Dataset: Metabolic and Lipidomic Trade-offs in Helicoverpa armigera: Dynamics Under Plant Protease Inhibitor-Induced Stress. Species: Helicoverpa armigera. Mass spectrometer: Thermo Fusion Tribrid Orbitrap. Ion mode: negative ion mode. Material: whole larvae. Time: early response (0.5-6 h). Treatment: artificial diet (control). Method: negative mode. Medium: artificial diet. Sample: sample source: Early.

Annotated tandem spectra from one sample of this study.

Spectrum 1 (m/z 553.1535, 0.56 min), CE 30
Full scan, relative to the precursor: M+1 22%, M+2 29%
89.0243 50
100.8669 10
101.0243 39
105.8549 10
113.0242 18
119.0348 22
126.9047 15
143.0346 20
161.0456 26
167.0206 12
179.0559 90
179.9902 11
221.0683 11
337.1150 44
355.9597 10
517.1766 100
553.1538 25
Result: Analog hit: Melezitose | OCC1OC(OC2C(O)C(CO)OC2(CO)OC2OC(CO)C(O)C(O)C2O)C(O)C(O)C1O | [M+Cl]- | delta +14.0157 | +CH2. Likely C19H34O16, observed as [M+Cl]-. The formula is firmer than the structure.
Fragment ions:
- 89.0243: C3H5O3-
- 101.0243: C4H5O3-
- 113.0242: C5H5O3-
- 119.0348: C4H7O4-
- 143.0346: C6H7O4-
- 161.0456: C6H9O5-
- 179.0559: C6H11O6-
- 337.1150: C13H21O10-
- 517.1766: C19H33O16-
- 553.1538: C19H34ClO16- (precursor)

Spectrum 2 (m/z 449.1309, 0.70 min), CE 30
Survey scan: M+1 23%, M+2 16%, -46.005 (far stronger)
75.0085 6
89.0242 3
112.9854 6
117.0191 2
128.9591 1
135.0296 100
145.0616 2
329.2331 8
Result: Ion formula C18H25O13-; adduct and structure open. Another ion of the same compound would help confirm this.
Fragment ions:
- 75.0085: C2H3O3-
- 135.0296: C4H7O5-

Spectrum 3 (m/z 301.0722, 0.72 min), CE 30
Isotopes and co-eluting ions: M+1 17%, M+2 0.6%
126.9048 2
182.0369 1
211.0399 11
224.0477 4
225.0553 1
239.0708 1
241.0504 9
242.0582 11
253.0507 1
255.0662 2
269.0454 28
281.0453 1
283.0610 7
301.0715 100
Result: Ion formula C16H13O6-; adduct and structure open.
Fragment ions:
- 211.0399: C13H7O3-
- 224.0477: C14H8O3-•
- 225.0553: C14H9O3-
- 241.0504: C14H9O4-
- 242.0582: C14H10O4-•
- 255.0662: C15H11O4-
- 269.0454: C15H9O5-
- 283.0610: C16H11O5-
- 301.0715: C16H13O6- (precursor)

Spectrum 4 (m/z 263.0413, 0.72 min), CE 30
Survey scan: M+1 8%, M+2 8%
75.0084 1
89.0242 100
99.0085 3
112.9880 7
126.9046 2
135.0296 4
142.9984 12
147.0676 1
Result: Ion formula C9H11O9-; adduct and structure open.
Fragment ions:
- 89.0242: C3H5O3-
- 112.9880: C4HO4-
- 142.9984: C5H3O5-
Structure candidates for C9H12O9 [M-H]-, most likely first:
- CC(O)C(=O)OC(O)(CO)C1OC(=O)C(O)=C1O, p=0.07
- CC(O)C(=O)OC1(CO)OC(=O)C(CO)OC1=O, p=0.07
- something else, p=0.86

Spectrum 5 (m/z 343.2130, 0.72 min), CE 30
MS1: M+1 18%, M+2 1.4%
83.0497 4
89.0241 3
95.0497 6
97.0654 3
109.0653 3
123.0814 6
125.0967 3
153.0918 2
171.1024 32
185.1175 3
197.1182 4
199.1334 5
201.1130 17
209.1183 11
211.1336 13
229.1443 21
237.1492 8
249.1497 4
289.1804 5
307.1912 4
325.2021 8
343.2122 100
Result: Ion formula C18H31O6-; adduct and structure open. Likely class: Fatty Acyls.
Fragment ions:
- 83.0497: C5H7O-
- 89.0241: C3H5O3-
- 95.0497: C6H7O-
- 97.0654: C6H9O-
- 109.0653: C7H9O-
- 123.0814: C8H11O-
- 125.0967: C8H13O-
- 153.0918: C9H13O2-
- 171.1024: C9H15O3-
- 185.1175: C10H17O3-
- 197.1182: C11H17O3-
- 199.1334: C11H19O3-
- 201.1130: C10H17O4-
- 209.1183: C12H17O3-
- 211.1336: C12H19O3-
- 229.1443: C12H21O4-
- 237.1492: C14H21O3-
- 249.1497: C15H21O3-
- 289.1804: C18H25O3-
- 307.1912: C18H27O4-
- 325.2021: C18H29O5-
- 343.2122: C18H31O6- (precursor)

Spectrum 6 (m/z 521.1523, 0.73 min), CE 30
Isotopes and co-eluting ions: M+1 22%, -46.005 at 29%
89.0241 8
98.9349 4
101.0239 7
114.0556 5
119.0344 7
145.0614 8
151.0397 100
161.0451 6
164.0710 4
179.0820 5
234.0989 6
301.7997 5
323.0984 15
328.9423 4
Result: Ion formula C21H29O15-; adduct and structure open.
Fragment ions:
- 89.0241: C3H5O3-
- 101.0239: C4H5O3-
- 119.0344: C4H7O4-
- 151.0397: C8H7O3-
- 161.0451: C6H9O5-
- 323.0984: C12H19O10-

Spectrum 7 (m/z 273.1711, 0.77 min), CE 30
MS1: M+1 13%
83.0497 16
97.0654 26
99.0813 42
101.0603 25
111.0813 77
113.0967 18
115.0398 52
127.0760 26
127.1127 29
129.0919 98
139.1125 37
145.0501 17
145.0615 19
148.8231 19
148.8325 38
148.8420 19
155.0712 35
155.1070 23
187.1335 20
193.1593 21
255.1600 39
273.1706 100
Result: Ion C14H25O5-, likely [M-H]- of C14H26O5; structure open.
Fragment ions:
- 83.0497: C5H7O-
- 97.0654: C6H9O-
- 99.0813: C6H11O-
- 101.0603: C5H9O2-
- 111.0813: C7H11O-
- 113.0967: C7H13O-
- 115.0398: C5H7O3-
- 127.0760: C7H11O2-
- 127.1127: C8H15O-
- 129.0919: C7H13O2-
- 139.1125: C9H15O-
- 145.0501: C6H9O4-
- 155.0712: C8H11O3-
- 155.1070: C9H15O2-
- 187.1335: C10H19O3-
- 193.1593: C13H21O-
- 255.1600: C14H23O4-
- 273.1706: C14H25O5- (precursor)

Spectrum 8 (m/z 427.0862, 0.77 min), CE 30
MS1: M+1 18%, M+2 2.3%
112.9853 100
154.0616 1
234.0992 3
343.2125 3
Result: Ion formula C16H20NaO12-; adduct and structure open. Another ion of the same compound would help confirm this.
Fragment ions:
- 112.9853: C2H2NaO4-
